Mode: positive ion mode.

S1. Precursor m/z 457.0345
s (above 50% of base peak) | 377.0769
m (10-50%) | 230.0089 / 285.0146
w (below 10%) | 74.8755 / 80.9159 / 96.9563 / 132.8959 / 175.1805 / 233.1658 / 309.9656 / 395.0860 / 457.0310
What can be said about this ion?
No confident match or formula. Eluted at 304 s.

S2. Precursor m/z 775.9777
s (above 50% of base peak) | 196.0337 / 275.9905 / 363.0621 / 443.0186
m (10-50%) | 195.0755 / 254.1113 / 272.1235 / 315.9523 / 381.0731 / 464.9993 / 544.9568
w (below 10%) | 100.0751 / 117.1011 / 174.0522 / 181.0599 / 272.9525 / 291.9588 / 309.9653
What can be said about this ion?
Unassigned. Eluted at 305 s.

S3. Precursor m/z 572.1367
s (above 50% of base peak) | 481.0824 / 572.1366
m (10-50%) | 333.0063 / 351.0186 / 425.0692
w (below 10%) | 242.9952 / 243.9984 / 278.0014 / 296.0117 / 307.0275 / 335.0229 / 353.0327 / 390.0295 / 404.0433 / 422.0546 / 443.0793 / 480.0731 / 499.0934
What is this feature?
Unknown. Eluted at 302 s.

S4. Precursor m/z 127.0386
s (above 50% of base peak) | 55.0175 [C3H3O+ (C3H4O2 lost)] / 127.0382 [C6H7O3+ precursor]
m (10-50%) | 53.0383 [C4H5+ (C2H2O3 lost)] / 71.0486 [C4H7O+ (C2O2 lost)] / 81.0329 [C5H5O+ (CH2O2 lost)] / 109.0277 [C6H5O2+ (H2O lost)]
w (below 10%) | 55.0539 [C4H7+ (C2O3 lost)] / 57.0331 [C3H5O+ (C3H2O2 lost)] / 62.9286 / 69.0331 [C4H5O+ (C2H2O2 lost)] / 81.0693 / 83.0122 [C4H3O2+ (C2H4O lost)] / 85.0278 [C4H5O2+ (C2H2O lost)] / 97.0070 / 99.0026 / 99.0434 [C5H7O2+ (CO lost)] / 110.0230 / 113.0182
Best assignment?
The ion is C6H7O3+. Eluted at 306 s.

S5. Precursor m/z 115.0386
s (above 50% of base peak) | 55.0175 [C3H3O+ (C2H4O2 lost)] / 59.0487 [C3H7O+ (C2O2 lost)] / 115.0383 [C5H7O3+ precursor]
m (10-50%) | 55.0539 / 56.9644 / 64.9268 / 65.0381 / 69.0330 [C4H5O+ (CH2O2 lost)] / 69.0694 / 87.0071 [C3H3O3+ (C2H4 lost)] / 87.0434 [C4H7O2+ (CO lost)] / 89.0379 / 97.0278 [C5H5O2+ (H2O lost)]
w (below 10%) | 57.0332 [C3H5O+ (C2H2O2 lost)] / 63.0225 / 70.0645 / 73.0280 [C3H5O2+ (C2H2O lost)] / 73.0643
Which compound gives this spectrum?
The ion is C5H7O3+. Eluted at 307 s.

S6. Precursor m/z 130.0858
s (above 50% of base peak) | 84.0801 [C5H10N+ (CH2O2 lost)]
m (10-50%) | 55.0538 [C4H7+ (C2H5NO2 lost)] / 56.0491 [C3H6N+ (C3H6O2 lost)] / 84.0437 [C4H6NO+ (C2H6O lost)]
w (below 10%) | 57.0694 / 67.0537 / 70.0646 [C4H8N+ (C2H4O2 lost)] / 72.0802 [C4H10N+ (C2H2O2 lost)] / 82.0644 / 95.0484 / 102.0905 / 103.0536 / 111.9843 / 112.0749 / 130.0854 [C6H12NO2+ precursor]
Best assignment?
The ion is C6H12NO2+. Eluted at 310 s.

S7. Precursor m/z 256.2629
s (above 50% of base peak) | 256.2625 [C16H34NO+ precursor]
m (10-50%) | 57.0693 [C4H9+] / 88.0749 [C4H10NO+] / 102.0904 [C5H12NO+]
w (below 10%) | 55.0539 [C4H7+] / 69.0693 [C5H9+] / 71.0484 [C4H7O+] / 71.0849 [C5H11+] / 74.0593 [C3H8NO+] / 84.9590 / 116.1061 [C6H14NO+] / 229.0009 / 240.0859
What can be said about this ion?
[M+H]+ of Palmitamide (C16H33NO); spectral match. CCCCCCCCCCCCCCCC(N)=O Lipid shorthand: FA 16:0 amide. Chain, branch and double-bond positions are not determined. Eluted at 308 s.

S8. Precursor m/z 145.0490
s (above 50% of base peak) | 71.0486 [C4H7O+ (C2H2O3 lost)] / 99.0433 [C5H7O2+ (CH2O2 lost)]
m (10-50%) | 53.0382 [C4H5+ (C2H4O4 lost)] / 55.0175 [C3H3O+ (C3H6O3 lost)] / 56.9644 / 57.0331 [C3H5O+ (C3H4O3 lost)] / 81.0329 [C5H5O+ (CH2O2 + H2O lost)] / 83.0121 [C4H3O2+ (C2H6O2 lost)] / 84.9591 / 85.0278 [C4H5O2+ (C2H4O2 lost)] / 127.0382 [C6H7O3+ (H2O lost)]
w (below 10%) | 69.0330 [C4H5O+ (C2H4O3 lost)] / 71.0122 [C3H3O2+ (C3H6O2 lost)] / 101.0226 [C4H5O3+ (C2H4O lost)] / 102.9696 / 117.0691 / 130.9811 / 145.0488 [C6H9O4+ precursor]
Annotation?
The ion is C6H9O4+. Eluted at 309 s.

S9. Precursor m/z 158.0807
s (above 50% of base peak) | 70.0646 [C4H8N+ (C3H4O3 lost)] / 98.0594 [C5H8NO+ (C2H4O2 lost)] / 158.0804 [C7H12NO3+ precursor]
m (10-50%) | 55.0538 [C4H7+] / 56.0491 [C3H6N+] / 58.0647 [C3H8N+] / 68.0489 [C4H6N+ (C3H6O3 lost)] / 79.0410 [C5H5N+•] / 81.0328 [C5H5O+ (C2H7NO2 lost)] / 84.0438 [C4H6NO+ (C3H6O2 lost)] / 84.0802 [C5H10N+ (C2H2O3 lost)] / 84.9590 / 86.0593 [C4H8NO+ (C3H4O2 lost)] / 102.0542 [C4H8NO2+ (C3H4O lost)] / 112.0748 [C6H10NO+ (CH2O2 lost)] / 112.1115 / 130.0641 / 143.0721
Identity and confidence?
C7H12NO3+; most likely C7H11NO3 as [M+H]+. No structure assigned. Eluted at 308 s.

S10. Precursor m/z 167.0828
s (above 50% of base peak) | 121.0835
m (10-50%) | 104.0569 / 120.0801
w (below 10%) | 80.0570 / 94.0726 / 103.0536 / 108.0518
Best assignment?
Unknown. Eluted at 302 s.

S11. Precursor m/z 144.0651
s (above 50% of base peak) | 70.0646 [C4H8N+ (C2H2O3 lost)] / 98.0594 [C5H8NO+ (CH2O2 lost)] / 98.0957
m (10-50%) | 55.0539 [C4H7+ (C2H3NO3 lost)] / 56.0491 [C3H6N+ (C3H4O3 lost)] / 69.0694 [C5H9+ (CHNO3 lost)] / 84.0437 [C4H6NO+ (C2H4O2 lost)] / 84.0802 / 88.0387 [C3H6NO2+ (C3H4O lost)] / 126.0542 [C6H8NO2+ (H2O lost)] / 144.0649 [C6H10NO3+ precursor]
w (below 10%) | 58.0647 [C3H8N+ (C3H2O3 lost)] / 60.0440 [C2H6NO+ (C4H4O2 lost)] / 70.0365 / 81.0329 [C5H5O+ (CH5NO2 lost)] / 96.0437 [C5H6NO+ (CH4O2 lost)] / 115.0534 / 129.9949
What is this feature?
The ion is C6H10NO3+. Eluted at 306 s.

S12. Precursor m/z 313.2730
s (above 50% of base peak) | 57.0694 [C4H9+] / 71.0849 [C5H11+]
m (10-50%) | 55.0538 [C4H7+] / 57.0330 [C3H5O+] / 67.0537 [C5H7+] / 69.0693 [C5H9+] / 81.0691 [C6H9+] / 83.0848 [C6H11+] / 85.1004 [C6H13+] / 95.0847 [C7H11+] / 109.1003 [C8H13+] / 299.0608 / 313.2727 [C19H37O3+ precursor]
w (below 10%) | 97.1004 [C7H13+] / 123.1158 [C9H15+] / 257.2470 / 283.0295 / 300.0612
What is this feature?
Lipid MG 16:0 (C19H38O4, [M+H-H2O]+); chains and positions are not fixed. Eluted at 309 s.

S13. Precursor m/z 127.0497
s (above 50% of base peak) | 53.0383 [C4H5+ (CH2N2O2 lost)] / 55.0175 [C3H3O+ (C2H4N2O lost)]
m (10-50%) | 57.0331 [C3H5O+ (C2H2N2O lost)] / 62.9286 / 71.0486 [C4H7O+ (CN2O lost)] / 81.0329 / 99.0434 / 109.0277
w (below 10%) | 55.0539 [C4H7+ (CN2O2 lost)] / 69.0330 [C4H5O+ (CH2N2O lost)] / 79.0537 / 81.0693 / 83.0121 / 83.0486 / 85.0279 / 99.0026 / 110.0229 / 113.0182
What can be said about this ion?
The ion is C5H7N2O2+. Eluted at 310 s.

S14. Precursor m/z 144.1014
s (above 50% of base peak) | 70.0646 [C4H8N+ (C3H6O2 lost)] / 98.0593 [C5H8NO+ (C2H6O lost)] / 98.0957 [C6H12N+ (CH2O2 lost)]
m (10-50%) | 55.0539 [C4H7+ (C3H7NO2 lost)] / 56.0491 [C3H6N+ (C4H8O2 lost)] / 69.0694 [C5H9+ (C2H5NO2 lost)] / 84.0438 [C4H6NO+ (C3H8O lost)] / 84.0802 [C5H10N+ (C2H4O2 lost)] / 88.0387 [C3H6NO2+ (C4H8 lost)] / 126.0542 / 129.9949 / 144.1011 [C7H14NO2+ precursor]
w (below 10%) | 58.0647 [C3H8N+ (C4H6O2 lost)] / 69.0330 [C4H5O+ (C3H9NO lost)] / 86.0958 [C5H12N+ (C2H2O2 lost)] / 96.0438 [C5H6NO+ (C2H8O lost)] / 115.0534 / 116.1063 [C6H14NO+ (CO lost)]
Best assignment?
The ion is C7H14NO2+. Eluted at 308 s.

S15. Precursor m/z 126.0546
s (above 50% of base peak) | 80.0489 [C5H6N+ (CH2O2 lost)]
m (10-50%) | 53.0382 [C4H5+ (C2H3NO2 lost)] / 56.0491 [C3H6N+ (C3H2O2 lost)] / 70.0646 [C4H8N+ (C2O2 lost)] / 84.0438 [C4H6NO+ (C2H2O lost)] / 108.0437 [C6H6NO+ (H2O lost)] / 126.0542 [C6H8NO2+ precursor]
w (below 10%) | 55.0176 / 55.0413 / 55.0538 [C4H7+ (C2HNO2 lost)] / 68.0490 [C4H6N+ (C2H2O2 lost)] / 69.0568 / 81.0329 [C5H5O+ (CH3NO lost)] / 82.0645 [C5H8N+ (CO2 lost)] / 83.0724 / 84.0800 / 96.0438 / 98.0594 [C5H8NO+ (CO lost)]
What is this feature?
C6H8NO2+; most likely C6H7NO2 as [M+H]+. No structure assigned. Eluted at 306 s.
Chance of each structure for C6H7NO2 [M+H]+: 4-Aminocatechol, Nc1ccc(O)c(O)c1: 0.12; 4-iminocyclohexa-1,5-diene-1,3-diol, N=C1C=CC(O)=CC1O: 0.04; 3-aminobenzene-1,2-diol, Nc1cccc(O)c1O: 0.03; other: 0.81

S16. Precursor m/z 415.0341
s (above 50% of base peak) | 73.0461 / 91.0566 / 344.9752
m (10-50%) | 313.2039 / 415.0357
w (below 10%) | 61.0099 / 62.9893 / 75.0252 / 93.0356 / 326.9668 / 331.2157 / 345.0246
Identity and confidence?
Unknown. Eluted at 310 s.

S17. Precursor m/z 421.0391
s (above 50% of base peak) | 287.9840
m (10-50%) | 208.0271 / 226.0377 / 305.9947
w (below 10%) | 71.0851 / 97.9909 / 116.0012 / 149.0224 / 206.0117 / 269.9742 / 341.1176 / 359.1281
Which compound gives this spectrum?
Unassigned. Eluted at 305 s.

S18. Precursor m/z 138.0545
s (above 50% of base peak) | 94.0280 [C5H4NO+ (C2H4O lost)] / 110.0593 [C6H8NO+ (CO lost)] / 138.0540 [C7H8NO2+ precursor]
m (10-50%) | 56.9643 / 65.0381 [C5H5+ (C2H3NO2 lost)] / 67.0537 [C5H7+ (C2HNO2 lost)] / 80.0488 [C5H6N+ (C2H2O2 lost)] / 82.0645 [C5H8N+ (C2O2 lost)] / 92.0488 [C6H6N+ (CH2O2 lost)] / 94.0645 [C6H8N+ (CO2 lost)] / 96.0436 [C5H6NO+ (C2H2O lost)] / 120.0436 [C7H6NO+ (H2O lost)]
w (below 10%) | 53.0382 [C4H5+ (C3H3NO2 lost)] / 56.0491 [C3H6N+ (C4H2O2 lost)] / 68.0489 [C4H6N+ (C3H2O2 lost)] / 95.0722 / 120.0800 / 126.0539
Identity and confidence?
The ion is C7H8NO2+. Eluted at 308 s.

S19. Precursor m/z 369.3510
s (above 50% of base peak) | 81.0696 [C6H9+] / 95.0852 [C7H11+] / 109.1008 [C8H13+] / 135.1164 [C10H15+] / 147.1164 [C11H15+] / 161.1321 [C12H17+] / 369.3505 [C27H45+ precursor]
m (10-50%) | 57.0698 [C4H9+] / 69.0697 [C5H9+] / 83.0853 [C6H11+] / 105.0695 [C8H9+] / 107.0852 [C8H11+] / 121.1008 [C9H13+] / 123.1164 [C9H15+] / 133.1008 [C10H13+] / 149.1320 [C11H17+] / 175.1476 [C13H19+] / 215.1787 [C16H23+]
What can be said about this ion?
The ion is C27H45+. Eluted at 309 s.
Chance of each structure: Cholestan-3-One, CC(C)CCCC(C)C1CCC2C3CCC4CC(=O)CCC4(C)C3CCC12C as [M+H-H2O]+: 0.18; 5-beta-cholestan-3-beta,6-beta-diol, CC(C)CCCC(C)C1CCC2C3CC(O)C4CC(O)CCC4(C)C3CCC12C as [M+H-2H2O]+: 0.07; 5beta-cholestane-3alpha,7alpha-diol, CC(C)CCCC(C)C1CCC2C3C(O)CC4CC(O)CCC4(C)C3CCC12C as [M+H-2H2O]+: 0.06; 5alpha-Hydroxycholesterol, CC(C)CCCC(C)C1CCC2C3CCC4(O)CC(O)CCC4(C)C3CCC12C as [M+H-2H2O]+: 0.06; CC(C)CCCC(C)C1CCC2C3CCC4CC(O)CC(O)C4(C)C3CCC12C as [M+H-2H2O]+: 0.05; other: 0.58

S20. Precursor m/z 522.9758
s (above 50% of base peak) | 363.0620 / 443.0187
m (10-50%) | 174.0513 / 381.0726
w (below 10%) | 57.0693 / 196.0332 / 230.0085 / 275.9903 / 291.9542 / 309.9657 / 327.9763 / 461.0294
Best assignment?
No annotation. Eluted at 305 s.

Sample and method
Species: Homo sapiens
Acquired on: Orbitrap Fusion Lumos
Method: C18 HSS T3, positive mode
Group: suite 2 material C
Material: plasma (NIST RM 8231 suite)
Extract: cold ethanol protein precipitation
Project: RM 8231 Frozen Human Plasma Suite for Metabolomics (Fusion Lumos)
